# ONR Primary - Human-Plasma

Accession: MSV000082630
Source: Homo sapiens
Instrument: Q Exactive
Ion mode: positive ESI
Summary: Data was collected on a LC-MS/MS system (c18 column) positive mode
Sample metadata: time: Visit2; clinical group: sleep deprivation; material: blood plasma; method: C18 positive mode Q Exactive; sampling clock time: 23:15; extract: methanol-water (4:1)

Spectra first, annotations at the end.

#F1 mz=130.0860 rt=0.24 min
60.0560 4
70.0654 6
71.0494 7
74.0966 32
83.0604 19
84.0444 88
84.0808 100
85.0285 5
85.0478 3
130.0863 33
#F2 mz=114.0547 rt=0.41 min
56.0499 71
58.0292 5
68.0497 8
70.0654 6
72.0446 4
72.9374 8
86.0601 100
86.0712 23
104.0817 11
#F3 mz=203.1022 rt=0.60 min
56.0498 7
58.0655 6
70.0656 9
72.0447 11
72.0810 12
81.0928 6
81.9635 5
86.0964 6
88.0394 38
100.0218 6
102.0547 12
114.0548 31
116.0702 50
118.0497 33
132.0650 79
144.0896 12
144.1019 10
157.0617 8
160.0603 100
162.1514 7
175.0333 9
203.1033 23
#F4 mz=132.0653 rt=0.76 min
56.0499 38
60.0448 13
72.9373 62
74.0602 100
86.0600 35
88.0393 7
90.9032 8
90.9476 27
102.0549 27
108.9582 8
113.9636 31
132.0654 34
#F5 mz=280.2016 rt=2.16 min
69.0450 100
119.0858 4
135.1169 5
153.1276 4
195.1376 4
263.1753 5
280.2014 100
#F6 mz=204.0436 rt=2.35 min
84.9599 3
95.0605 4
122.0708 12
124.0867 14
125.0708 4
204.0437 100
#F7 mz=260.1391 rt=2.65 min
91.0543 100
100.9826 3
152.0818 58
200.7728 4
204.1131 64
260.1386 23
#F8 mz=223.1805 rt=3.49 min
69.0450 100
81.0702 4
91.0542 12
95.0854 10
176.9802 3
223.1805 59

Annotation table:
F1 (130.0860): Ion formula C6H12NO2+; adduct and structure open. Likely class: Carboxylic acids and derivatives.
Fragment ions: 70.0654 C4H8N+ (C2H4O2 lost) | 71.0494 C4H7O+ (C2H5NO lost) | 74.0966 C4H12N+ (C2O2 lost) | 84.0444 C4H6NO+ (C2H6O lost) | 84.0808 C5H10N+ (CH2O2 lost) | 85.0285 C4H5O2+ (C2H7N lost) | 130.0863 precursor
F2 (114.0547): Ion formula C5H8NO2+; adduct and structure open.
Fragment ions: 56.0499 C3H6N+ (C2H2O2 lost) | 58.0292 C2H4NO+ (C3H4O lost) | 68.0497 C4H6N+ (CH2O2 lost) | 70.0654 C4H8N+ (CO2 lost) | 72.0446 C3H6NO+ (C2H2O lost) | 86.0601 C4H8NO+ (CO lost)
F3 (203.1022): Ion formula C8H15N2O4+; adduct and structure open.
Fragment ions: 56.0498 C3H6N+ | 58.0655 C3H8N+ | 70.0656 C4H8N+ | 72.0447 C3H6NO+ | 72.0810 C4H10N+ | 86.0964 C5H12N+ | 88.0394 C3H6NO2+ | 102.0547 C4H8NO2+ | 114.0548 C5H8NO2+ (C3H7NO2 lost) | 116.0702 C5H10NO2+ (C3H5NO2 lost) | 118.0497 C4H8NO3+ (C4H7NO lost) | 132.0650 C5H10NO3+ (C3H5NO lost) | 144.1019 C7H14NO2+ (CHNO2 lost) | 160.0603 C6H10NO4+ (C2H5N lost) | 203.1033 precursor
F4 (132.0653): Ion formula C5H10NO3+; adduct and structure open.
Fragment ions: 56.0499 C3H6N+ (C2H4O3 lost) | 60.0448 C2H6NO+ (C3H4O2 lost) | 74.0602 C3H8NO+ (C2H2O2 lost) | 86.0600 C4H8NO+ (CH2O2 lost) | 88.0393 C3H6NO2+ (C2H4O lost) | 102.0549 C4H8NO2+ (CH2O lost) | 132.0654 precursor
F5 (280.2016): Best ion formula, uncertain: C15H26N3O2+. Confidence 0.59.
Fragment ions: 69.0450 C3H5N2+ | 119.0858 C9H11+ | 135.1169 C10H15+ | 195.1376 C12H19O2+ (C3H7N3 lost) | 263.1753 C15H23N2O2+ (NH3 lost) | 280.2014 precursor
F6 (204.0436): C6H10N3O3S+; most likely C6H9N3O3S as [M+H]+. No structure assigned. Confidence 0.90.
Fragment ions: 95.0605 C5H7N2+ | 122.0708 C6H8N3+ (H2O3S lost) | 124.0867 C6H10N3+ (SO3 lost) | 125.0708 C6H9N2O+ (HNO2S lost) | 204.0437 precursor
F7 (260.1391): C14H18N3O2+; most likely C14H17N3O2 as [M+H]+. No structure assigned. Confidence 0.72.
Chance of each structure for C14H17N3O2 [M+H]+: 0.12 N-methyl-N-(2-phenylmethoxyethyl)-1H-pyrazole-5-carboxamide, CN(CCOCc1ccccc1)C(=O)c1ccn[nH]1 | 0.88 other
Fragment ions: 91.0543 C7H7+ | 152.0818 C7H10N3O+ | 204.1131 C11H14N3O+ (C3H4O lost) | 260.1386 precursor
F8 (223.1805): C13H23N2O+; most likely C13H22N2O as [M+H]+. No structure assigned. Confidence 0.95.
Chance of each structure for C13H22N2O [M+H]+: 0.09 1-imidazol-1-yldecan-1-one, CCCCCCCCCC(=O)n1ccnc1 | 0.04 5-imidazol-1-yl-5-methyl-2-propan-2-ylcyclohexan-1-ol, CC(C)C1CCC(C)(n2ccnc2)CC1O | 0.87 other
Fragment ions: 69.0450 C3H5N2+ | 81.0702 C6H9+ | 91.0542 C7H7+ | 95.0854 C7H11+ | 223.1805 precursor
